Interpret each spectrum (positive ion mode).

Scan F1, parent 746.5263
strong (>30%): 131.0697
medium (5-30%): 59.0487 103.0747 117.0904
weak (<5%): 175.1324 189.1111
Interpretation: Likely formula C36H72O14 ([M+NH4]+, ion C36H76NO14+). (p = 0.94). Elutes at 9.0 min.
Chance of each structure for C36H72O14 [M+NH4]+: CC(O)COC(C)COC(C)COC(C)COC(C)COC(C)COC(C)COC(C)COC(C)COC(C)COC(C)COCCC(=O)O, p=0.16; something else, p=0.84
Peaks: 59.0487 = C3H7O+; 103.0747 = C5H11O2+; 117.0904 = C6H13O2+; 131.0697 = C6H11O3+

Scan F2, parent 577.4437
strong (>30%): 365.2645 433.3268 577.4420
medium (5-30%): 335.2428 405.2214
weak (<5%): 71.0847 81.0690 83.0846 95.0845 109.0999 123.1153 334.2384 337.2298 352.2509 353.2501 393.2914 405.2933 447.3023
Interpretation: Likely formula C33H62O6 ([M+Na]+, ion C33H62NaO6+). (p = 0.94). Elutes at 13.8 min.
Peaks: 71.0847 = C5H11+; 81.0690 = C6H9+; 83.0846 = C6H11+; 95.0845 = C7H11+; 109.0999 = C8H13+; 123.1153 = C9H15+; 365.2645 = C20H38NaO4+; 433.3268 = C25H46NaO4+; 577.4420 = precursor

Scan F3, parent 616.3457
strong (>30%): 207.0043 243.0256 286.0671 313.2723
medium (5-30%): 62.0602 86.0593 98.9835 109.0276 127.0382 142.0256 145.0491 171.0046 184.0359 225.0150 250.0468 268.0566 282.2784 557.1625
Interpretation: Likely formula C27H54NO12P ([M+H]+, ion C27H55NO12P+). (p = 0.99). Elutes at 9.0 min.
Peaks: 62.0602 = C2H8NO+; 86.0593 = C4H8NO+; 98.9835 = H4O4P+; 109.0276 = C6H5O2+; 127.0382 = C6H7O3+; 142.0256 = C2H9NO4P+; 145.0491 = C6H9O4+; 171.0046 = C3H8O6P+; 184.0359 = C4H11NO5P+; 207.0043 = C6H8O6P+; 225.0150 = C6H10O7P+; 243.0256 = C6H12O8P+; 250.0468 = C8H13NO6P+; 268.0566 = C8H15NO7P+; 282.2784 = C18H36NO+; 286.0671 = C8H17NO8P+; 313.2723 = C19H37O3+

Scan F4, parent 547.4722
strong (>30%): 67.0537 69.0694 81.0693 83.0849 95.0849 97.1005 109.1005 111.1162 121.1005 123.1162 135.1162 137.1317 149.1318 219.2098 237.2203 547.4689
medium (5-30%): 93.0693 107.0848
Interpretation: The ion is C35H63O4+. (p = 0.99). Elutes at 14.0 min.
Peaks: 67.0537 = C5H7+; 69.0694 = C5H9+; 81.0693 = C6H9+; 83.0849 = C6H11+; 93.0693 = C7H9+; 95.0849 = C7H11+; 97.1005 = C7H13+; 107.0848 = C8H11+; 109.1005 = C8H13+; 111.1162 = C8H15+; 121.1005 = C9H13+; 123.1162 = C9H15+; 135.1162 = C10H15+; 137.1317 = C10H17+; 149.1318 = C11H17+; 219.2098 = C16H27+; 237.2203 = C16H29O+; 547.4689 = precursor

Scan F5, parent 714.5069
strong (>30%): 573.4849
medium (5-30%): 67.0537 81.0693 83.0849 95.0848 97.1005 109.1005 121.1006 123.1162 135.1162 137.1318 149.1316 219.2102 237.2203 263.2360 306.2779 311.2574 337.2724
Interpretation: PE 34:3, C39H72NO8P, [M+H]+; phosphatidylethanolamine by its class-specific fragments. Elutes at 12.3 min.
Peaks: 67.0537 = C5H7+; 81.0693 = C6H9+; 83.0849 = C6H11+; 95.0848 = C7H11+; 97.1005 = C7H13+; 109.1005 = C8H13+; 121.1006 = C9H13+; 123.1162 = C9H15+; 135.1162 = C10H15+; 137.1318 = C10H17+; 149.1316 = C11H17+; 219.2102 = C16H27+; 237.2203 = C16H29O+; 263.2360 = C18H31O+; 306.2779 = C20H36NO+; 311.2574 = C19H35O3+; 337.2724 = C21H37O3+; 573.4849 = C37H65O4+

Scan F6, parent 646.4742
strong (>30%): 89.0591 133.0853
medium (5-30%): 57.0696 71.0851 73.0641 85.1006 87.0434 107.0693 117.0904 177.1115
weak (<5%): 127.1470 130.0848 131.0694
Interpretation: Likely formula C31H64O12 ([M+NH4]+, ion C31H68NO12+). Class: Organooxygen compounds. (p = 0.98). Elutes at 9.1 min.
Chance of each structure for C31H64O12 [M+NH4]+: CCCCCCCCCOCCOCCOCCOCCOCCOCCOCCOCCOCCOCCOCCO, p=0.45; something else, p=0.55
Peaks: 57.0696 = C4H9+; 71.0851 = C5H11+; 73.0641 = C4H9O+; 85.1006 = C6H13+; 87.0434 = C4H7O2+; 89.0591 = C4H9O2+; 107.0693 = C4H11O3+; 117.0904 = C6H13O2+; 131.0694 = C6H11O3+; 133.0853 = C6H13O3+; 177.1115 = C8H17O4+

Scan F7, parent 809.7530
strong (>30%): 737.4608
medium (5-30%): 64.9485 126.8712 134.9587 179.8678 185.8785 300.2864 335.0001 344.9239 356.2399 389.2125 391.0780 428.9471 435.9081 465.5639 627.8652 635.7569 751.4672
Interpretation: Unassigned. Elutes at 9.0 min.

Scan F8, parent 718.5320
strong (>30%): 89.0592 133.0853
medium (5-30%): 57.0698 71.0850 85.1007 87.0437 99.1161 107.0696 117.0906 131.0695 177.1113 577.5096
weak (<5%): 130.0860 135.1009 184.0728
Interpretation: Likely formula C35H72O13 ([M+NH4]+, ion C35H76NO13+). (p = 0.97). Elutes at 9.7 min.
Chance of each structure for C35H72O13 [M+NH4]+: CCCCCCCCCCCOCCOCCOCCOCCOCCOCCOCCOCCOCCOCCOCCOCCO, p=0.48; something else, p=0.52
Peaks: 57.0698 = C4H9+; 71.0850 = C5H11+; 85.1007 = C6H13+; 87.0437 = C4H7O2+; 89.0592 = C4H9O2+; 99.1161 = C7H15+; 107.0696 = C4H11O3+; 117.0906 = C6H13O2+; 131.0695 = C6H11O3+; 133.0853 = C6H13O3+; 177.1113 = C8H17O4+

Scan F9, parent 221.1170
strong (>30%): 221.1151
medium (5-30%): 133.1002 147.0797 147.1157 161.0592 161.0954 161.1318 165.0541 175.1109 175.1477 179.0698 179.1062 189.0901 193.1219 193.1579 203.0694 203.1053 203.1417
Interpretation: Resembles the [M+H]+ spectrum of Terrecyclic Acid (C=C1C(=O)CC2C3CCC(C(=O)O)C12CC3(C)C, m/z 249.1485); the precursor differs by -C2H4. Formula C13H16O3, [M+H]+. The scaffold is a hypothesis. Elutes at 14.5 min.
Peaks: 133.1002 = C10H13+ (loss of C3H4O3); 147.0797 = C10H11O+ (loss of C3H6O2); 147.1157 = C11H15+ (loss of C2H2O3); 161.0954 = C11H13O+ (loss of C2H4O2); 165.0541 = C9H9O3+ (loss of C4H8); 175.1109 = C12H15O+ (loss of CH2O2); 179.0698 = C10H11O3+ (loss of C3H6); 179.1062 = C11H15O2+ (loss of C2H2O); 193.1219 = C12H17O2+ (loss of CO); 203.1053 = C13H15O2+ (loss of H2O); 221.1151 = precursor

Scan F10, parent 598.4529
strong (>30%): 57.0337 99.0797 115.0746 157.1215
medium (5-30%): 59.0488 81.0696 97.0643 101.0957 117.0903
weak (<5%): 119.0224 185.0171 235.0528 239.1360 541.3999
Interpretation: Likely formula C30H60O10 ([M+NH4]+, ion C30H64NO10+). (p = 0.93). Elutes at 9.5 min.
Chance of each structure for C30H60O10 [M+NH4]+: C=CCOCC(C)OCC(C)OCC(C)OCC(C)OCC(C)OCC(C)OCC(C)OCC(C)OCC(C)O (in silico), p=0.18; C=CCOC(C)COC(C)COC(C)COC(C)COC(C)COC(C)COC(C)COC(C)COC(C)CO (in silico), p=0.05; something else, p=0.77
Peaks: 57.0337 = C3H5O+; 59.0488 = C3H7O+; 81.0696 = C6H9+; 97.0643 = C6H9O+; 99.0797 = C6H11O+; 101.0957 = C6H13O+; 115.0746 = C6H11O2+; 117.0903 = C6H13O2+; 157.1215 = C9H17O2+

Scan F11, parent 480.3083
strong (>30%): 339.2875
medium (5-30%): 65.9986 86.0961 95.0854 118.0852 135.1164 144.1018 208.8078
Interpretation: Fragments are those of a lysophosphatidylethanolamine. Mass fits LPE 18:1, C23H46NO7P, as [M+H]+. Elutes at 9.3 min.
Peaks: 95.0854 = C7H11+; 118.0852 = C5H12NO2+; 135.1164 = C10H15+; 144.1018 = C7H14NO2+; 339.2875 = C21H39O3+

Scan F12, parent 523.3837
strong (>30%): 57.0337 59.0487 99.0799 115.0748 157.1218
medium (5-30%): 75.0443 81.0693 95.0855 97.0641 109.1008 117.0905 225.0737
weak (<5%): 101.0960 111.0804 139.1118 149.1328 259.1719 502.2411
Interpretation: Likely formula C27H54O9 ([M+H]+, ion C27H55O9+). Class: Organooxygen compounds. (p = 0.91). Elutes at 9.1 min.
Chance of each structure: PPG (9), CC(O)COC(C)COC(C)COC(C)COC(C)COC(C)COC(C)COC(C)COC(C)CO as [M+H-H2O]+, p=0.16; C=CCOCC(C)OCC(C)OCC(C)OCC(C)OCC(C)OCC(C)OCC(C)OCC(C)O as [M+H]+ (in silico), p=0.14; C=CCOC(C)COC(C)COC(C)COC(C)COC(C)COC(C)COC(C)COC(C)CO as [M+H]+ (in silico), p=0.03; something else, p=0.67
Peaks: 57.0337 = C3H5O+; 59.0487 = C3H7O+; 75.0443 = C3H7O2+; 81.0693 = C6H9+; 95.0855 = C7H11+; 97.0641 = C6H9O+; 99.0799 = C6H11O+; 101.0960 = C6H13O+; 109.1008 = C8H13+; 111.0804 = C7H11O+; 115.0748 = C6H11O2+; 117.0905 = C6H13O2+; 139.1118 = C9H15O+; 149.1328 = C11H17+; 157.1218 = C9H17O2+

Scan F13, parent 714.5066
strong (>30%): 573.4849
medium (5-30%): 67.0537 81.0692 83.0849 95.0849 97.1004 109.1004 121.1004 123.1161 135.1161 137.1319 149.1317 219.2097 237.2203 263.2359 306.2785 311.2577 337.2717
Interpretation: phosphatidylethanolamine; PE 34:3; C39H72NO8P; [M+H]+. Elutes at 12.9 min.
Peaks: 67.0537 = C5H7+; 81.0692 = C6H9+; 83.0849 = C6H11+; 95.0849 = C7H11+; 97.1004 = C7H13+; 109.1004 = C8H13+; 121.1004 = C9H13+; 123.1161 = C9H15+; 135.1161 = C10H15+; 137.1319 = C10H17+; 149.1317 = C11H17+; 219.2097 = C16H27+; 237.2203 = C16H29O+; 263.2359 = C18H31O+; 306.2785 = C20H36NO+; 311.2577 = C19H35O3+; 337.2717 = C21H37O3+; 573.4849 = C37H65O4+

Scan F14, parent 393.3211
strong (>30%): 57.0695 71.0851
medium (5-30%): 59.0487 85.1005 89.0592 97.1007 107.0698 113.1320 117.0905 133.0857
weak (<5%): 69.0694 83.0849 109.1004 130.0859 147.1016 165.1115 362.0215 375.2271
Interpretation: Likely formula C21H44O6 ([M+H]+, ion C21H45O6+). Class: Organooxygen compounds. (p = 0.91). Elutes at 9.8 min.
Chance of each structure for C21H44O6 [M+H]+: CCCCCCCCOCC(C)OCC(C)OCC(C)OCCOCCO (in silico), p=0.15; CCCCC(CC)COCC(C)OCC(C)OCC(C)OCCOCCO (in silico), p=0.05; something else, p=0.80
Peaks: 57.0695 = C4H9+; 59.0487 = C3H7O+; 69.0694 = C5H9+; 71.0851 = C5H11+; 83.0849 = C6H11+; 85.1005 = C6H13+; 97.1007 = C7H13+; 107.0698 = C4H11O3+; 113.1320 = C8H17+; 117.0905 = C6H13O2+; 147.1016 = C7H15O3+; 165.1115 = C7H17O4+

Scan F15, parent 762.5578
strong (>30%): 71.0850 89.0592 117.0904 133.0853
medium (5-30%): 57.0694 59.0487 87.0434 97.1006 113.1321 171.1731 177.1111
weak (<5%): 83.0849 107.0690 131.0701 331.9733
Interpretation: Likely formula C37H76O14 ([M+NH4]+, ion C37H80NO14+). (p = 0.92). Elutes at 9.6 min.
Chance of each structure for C37H76O14 [M+NH4]+: CCCCCCCCOCC(C)OCC(C)OCC(C)OCCOCCOCCOCCOCCOCCOCCOCCOCCOCCO (in silico), p=0.19; CCCCCCCCCCCOCCOCCOCCOCCOCCOCCOCCOCCOCCOCCOCCOCCOCCO, p=0.08; something else, p=0.73
Peaks: 57.0694 = C4H9+; 59.0487 = C3H7O+; 71.0850 = C5H11+; 83.0849 = C6H11+; 87.0434 = C4H7O2+; 89.0592 = C4H9O2+; 97.1006 = C7H13+; 107.0690 = C4H11O3+; 113.1321 = C8H17+; 117.0904 = C6H13O2+; 133.0853 = C6H13O3+; 171.1731 = C11H23O+; 177.1111 = C8H17O4+

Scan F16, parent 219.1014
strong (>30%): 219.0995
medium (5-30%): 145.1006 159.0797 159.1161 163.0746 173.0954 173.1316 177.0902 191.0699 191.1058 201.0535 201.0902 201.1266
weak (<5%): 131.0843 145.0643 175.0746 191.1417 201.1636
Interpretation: The ion is C13H15O3+. (p = 1.00). Elutes at 16.0 min.
Peaks: 131.0843 = C10H11+ (loss of C3H4O3); 145.0643 = C10H9O+ (loss of C3H6O2); 145.1006 = C11H13+ (loss of C2H2O3); 159.0797 = C11H11O+ (loss of C2H4O2); 163.0746 = C10H11O2+ (loss of C3H4O); 173.0954 = C12H13O+ (loss of CH2O2); 175.0746 = C11H11O2+ (loss of C2H4O); 177.0902 = C11H13O2+ (loss of C2H2O); 191.0699 = C11H11O3+ (loss of C2H4); 191.1058 = C12H15O2+ (loss of CO); 201.0902 = C13H13O2+ (loss of H2O); 219.0995 = precursor

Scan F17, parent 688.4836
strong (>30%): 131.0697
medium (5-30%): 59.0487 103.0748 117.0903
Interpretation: Likely formula C33H66O13 ([M+NH4]+, ion C33H70NO13+). (p = 0.95). Elutes at 8.7 min.
Chance of each structure for C33H66O13 [M+NH4]+: CC(O)COC(C)COC(C)COC(C)COC(C)COC(C)COC(C)COC(C)COC(C)COC(C)COC(C)C(=O)O (in silico), p=0.10; CC(O)COC(C)COC(C)COC(C)COC(C)COC(C)COC(C)COC(C)COC(C)COC(C)COCCC(=O)O, p=0.08; something else, p=0.82
Peaks: 59.0487 = C3H7O+; 103.0748 = C5H11O2+; 117.0903 = C6H13O2+; 131.0697 = C6H11O3+

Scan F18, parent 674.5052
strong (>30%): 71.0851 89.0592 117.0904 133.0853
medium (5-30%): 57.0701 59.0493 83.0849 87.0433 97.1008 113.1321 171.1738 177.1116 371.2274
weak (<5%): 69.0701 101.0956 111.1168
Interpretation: Likely formula C33H68O12 ([M+NH4]+, ion C33H72NO12+). (p = 0.98). Elutes at 9.7 min.
Chance of each structure for C33H68O12 [M+NH4]+: CCCCCCCCOCC(C)OCC(C)OCC(C)OCCOCCOCCOCCOCCOCCOCCOCCO (in silico), p=0.21; CCCCCCCCCCCOCCOCCOCCOCCOCCOCCOCCOCCOCCOCCOCCO, p=0.04; something else, p=0.75
Peaks: 57.0701 = C4H9+; 59.0493 = C3H7O+; 71.0851 = C5H11+; 83.0849 = C6H11+; 87.0433 = C4H7O2+; 89.0592 = C4H9O2+; 97.1008 = C7H13+; 101.0956 = C6H13O+; 111.1168 = C8H15+; 113.1321 = C8H17+; 117.0904 = C6H13O2+; 133.0853 = C6H13O3+; 171.1738 = C11H23O+; 177.1116 = C8H17O4+

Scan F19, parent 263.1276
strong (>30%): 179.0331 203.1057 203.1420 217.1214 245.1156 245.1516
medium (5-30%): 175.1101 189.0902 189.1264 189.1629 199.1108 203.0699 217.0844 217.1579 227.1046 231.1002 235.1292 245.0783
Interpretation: No confident match or formula. Elutes at 15.9 min.

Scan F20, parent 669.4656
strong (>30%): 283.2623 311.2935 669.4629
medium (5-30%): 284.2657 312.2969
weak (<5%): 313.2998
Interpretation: No confident match or formula. Elutes at 12.5 min.

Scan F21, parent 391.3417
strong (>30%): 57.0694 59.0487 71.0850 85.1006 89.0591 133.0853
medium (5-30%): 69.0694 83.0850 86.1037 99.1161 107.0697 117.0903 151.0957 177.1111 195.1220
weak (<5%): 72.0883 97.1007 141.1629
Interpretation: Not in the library, but it fragments like 3,6,9,12-Tetraoxatetracosan-1-ol (CCCCCCCCCCCCOCCOCCOCCOCCO) offset by +28.0313 = +C2H4. Ion C22H47O5+, neutral C22H46O5. The link is tentative. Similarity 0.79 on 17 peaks. Elutes at 10.7 min.
Peaks: 57.0694 = C4H9+; 69.0694 = C5H9+; 71.0850 = C5H11+; 83.0850 = C6H11+; 85.1006 = C6H13+; 97.1007 = C7H13+; 99.1161 = C7H15+; 107.0697 = C4H11O3+; 117.0903 = C6H13O2+; 141.1629 = C10H21+; 151.0957 = C6H15O4+; 195.1220 = C8H19O5+

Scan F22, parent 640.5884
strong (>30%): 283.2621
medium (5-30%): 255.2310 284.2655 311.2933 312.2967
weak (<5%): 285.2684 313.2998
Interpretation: Ion formula probably C39H78NO5+. Elutes at 12.5 min.
Peaks: 255.2310 = C16H31O2+; 283.2621 = C18H35O2+; 311.2933 = C20H39O2+

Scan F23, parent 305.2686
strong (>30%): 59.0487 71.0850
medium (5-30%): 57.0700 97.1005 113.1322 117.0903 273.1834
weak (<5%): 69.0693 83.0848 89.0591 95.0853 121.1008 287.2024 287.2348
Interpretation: Likely formula C17H36O4 ([M+H]+, ion C17H37O4+). (p = 0.92). Elutes at 9.8 min.
Chance of each structure for C17H36O4 [M+H]+: CCCCC(CC)COCC(C)OCC(C)OCC(C)O, p=0.09; 2-[2-(2-undecoxyethoxy)ethoxy]ethanol, CCCCCCCCCCCOCCOCCOCCO, p=0.07; 2-[2-[2-(2-ethylhexoxy)propoxy]propoxy]propan-1-ol, CCCCC(CC)COC(C)COC(C)COC(C)CO, p=0.06; something else, p=0.78
Peaks: 57.0700 = C4H9+; 59.0487 = C3H7O+; 69.0693 = C5H9+; 71.0850 = C5H11+; 97.1005 = C7H13+; 113.1322 = C8H17+; 117.0903 = C6H13O2+

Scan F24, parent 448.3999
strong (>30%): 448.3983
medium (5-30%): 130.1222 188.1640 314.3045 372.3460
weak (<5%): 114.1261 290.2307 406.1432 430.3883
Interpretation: C25H54NO5+ fits the precursor and fragments; [M+H]+ of C25H53NO5. Structure not assigned. Elutes at 8.8 min.
Peaks: 130.1222 = C7H16NO+; 188.1640 = C10H22NO2+; 314.3045 = C19H40NO2+; 372.3460 = C22H46NO3+ (loss of C3H8O2); 430.3883 = C25H52NO4+ (loss of H2O); 448.3983 = precursor

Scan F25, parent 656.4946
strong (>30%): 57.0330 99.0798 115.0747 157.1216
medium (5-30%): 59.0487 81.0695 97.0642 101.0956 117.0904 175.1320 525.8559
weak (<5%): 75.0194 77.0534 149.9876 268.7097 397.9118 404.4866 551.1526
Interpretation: Likely formula C33H66O11 ([M+NH4]+, ion C33H70NO11+). (p = 0.94). Elutes at 9.7 min.
Chance of each structure for C33H66O11 [M+NH4]+: C=CCOCC(C)OCC(C)OCC(C)OCC(C)OCC(C)OCC(C)OCC(C)OCC(C)OCC(C)OCC(C)O (in silico), p=0.10; C=CCOC(C)COC(C)COC(C)COC(C)COC(C)COC(C)COC(C)COC(C)COC(C)COC(C)CO (in silico), p=0.08; CCC(C)(C)C(=O)OCC(C)OCC(C)OCC(C)OCC(C)OCC(C)OCC(C)OCC(C)OCC(C)OCC(C)O, p=0.03; C=CCOCCCOCCCOCCCOCCCOCCCOCCCOCCCOCCCOCCCOCC(C)O, p=0.03; something else, p=0.76
Peaks: 57.0330 = C3H5O+; 59.0487 = C3H7O+; 81.0695 = C6H9+; 97.0642 = C6H9O+; 99.0798 = C6H11O+; 101.0956 = C6H13O+; 115.0747 = C6H11O2+; 117.0904 = C6H13O2+; 157.1216 = C9H17O2+; 175.1320 = C9H19O3+

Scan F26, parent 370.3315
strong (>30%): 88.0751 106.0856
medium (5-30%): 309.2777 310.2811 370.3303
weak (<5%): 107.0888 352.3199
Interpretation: C22H43NO3, [M+H]+: FA 18:1 amide of diethanolamine or an isomer (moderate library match). The chain is known only by its carbons and double bonds. Elutes at 10.3 min.
Peaks: 88.0751 = C4H10NO+; 106.0856 = C4H12NO2+; 309.2777 = C20H37O2+ (loss of C2H7NO); 352.3199 = C22H42NO2+ (loss of H2O); 370.3303 = precursor

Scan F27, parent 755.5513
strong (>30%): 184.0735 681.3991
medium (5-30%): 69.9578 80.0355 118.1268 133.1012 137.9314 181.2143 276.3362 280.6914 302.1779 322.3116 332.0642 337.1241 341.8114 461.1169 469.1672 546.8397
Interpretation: Unknown. Elutes at 10.2 min.

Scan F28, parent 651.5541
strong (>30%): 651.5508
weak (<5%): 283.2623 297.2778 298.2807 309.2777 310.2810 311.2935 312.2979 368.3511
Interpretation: Not annotated. Elutes at 12.8 min.

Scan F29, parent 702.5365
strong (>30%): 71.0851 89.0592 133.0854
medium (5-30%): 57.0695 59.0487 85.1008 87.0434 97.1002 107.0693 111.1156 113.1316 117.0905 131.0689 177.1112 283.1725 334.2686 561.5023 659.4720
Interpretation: Likely formula C35H72O12 ([M+NH4]+, ion C35H76NO12+). (p = 0.92). Elutes at 10.2 min.
Chance of each structure for C35H72O12 [M+NH4]+: CCCCCCCCCCCCCOCCOCCOCCOCCOCCOCCOCCOCCOCCOCCOCCO, p=0.30; CC(C)CCCCCCCCCCOCCOCCOCCOCCOCCOCCOCCOCCOCCOCCOCCO, p=0.08; something else, p=0.62
Peaks: 57.0695 = C4H9+; 59.0487 = C3H7O+; 71.0851 = C5H11+; 85.1008 = C6H13+; 87.0434 = C4H7O2+; 89.0592 = C4H9O2+; 97.1002 = C7H13+; 107.0693 = C4H11O3+; 111.1156 = C8H15+; 113.1316 = C8H17+; 117.0905 = C6H13O2+; 131.0689 = C6H11O3+; 133.0854 = C6H13O3+; 177.1112 = C8H17O4+

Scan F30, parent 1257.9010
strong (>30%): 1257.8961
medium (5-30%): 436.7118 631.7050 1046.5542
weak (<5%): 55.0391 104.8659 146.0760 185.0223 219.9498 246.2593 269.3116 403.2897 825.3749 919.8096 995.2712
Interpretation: No confident match or formula. Elutes at 12.3 min.

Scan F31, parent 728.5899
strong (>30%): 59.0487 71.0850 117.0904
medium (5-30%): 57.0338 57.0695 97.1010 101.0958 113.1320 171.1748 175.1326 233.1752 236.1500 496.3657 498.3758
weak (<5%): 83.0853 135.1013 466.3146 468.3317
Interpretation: Likely formula C38H78O11 ([M+NH4]+, ion C38H82NO11+). (p = 0.91). Elutes at 11.3 min.
Chance of each structure for C38H78O11 [M+NH4]+: CCCCCCCCOC(C)COC(C)COC(C)COC(C)COC(C)COC(C)COC(C)COC(C)COC(C)COC(C)CO, p=0.14; CCCCCCCCOCC(C)OCC(C)OCC(C)OCC(C)OCC(C)OCC(C)OCC(C)OCC(C)OCC(C)OCC(C)O (in silico), p=0.09; something else, p=0.77
Peaks: 57.0338 = C3H5O+; 57.0695 = C4H9+; 59.0487 = C3H7O+; 71.0850 = C5H11+; 83.0853 = C6H11+; 97.1010 = C7H13+; 101.0958 = C6H13O+; 113.1320 = C8H17+; 117.0904 = C6H13O2+; 175.1326 = C9H19O3+

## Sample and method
Source given for the study: environmental samples
MS platform: LTQ Orbitrap Elite
Preparation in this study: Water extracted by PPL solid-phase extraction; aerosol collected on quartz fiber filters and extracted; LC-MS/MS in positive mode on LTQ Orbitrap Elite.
Run details: latitude and longitude as deposited: 32.55 N, 117.08 W; method: LC-MS/MS positive mode, LTQ Orbitrap Elite; material: seawater or river water; setting: river water (Tijuana River); extract: PPL solid-phase extraction; site: Tijuana River
Title: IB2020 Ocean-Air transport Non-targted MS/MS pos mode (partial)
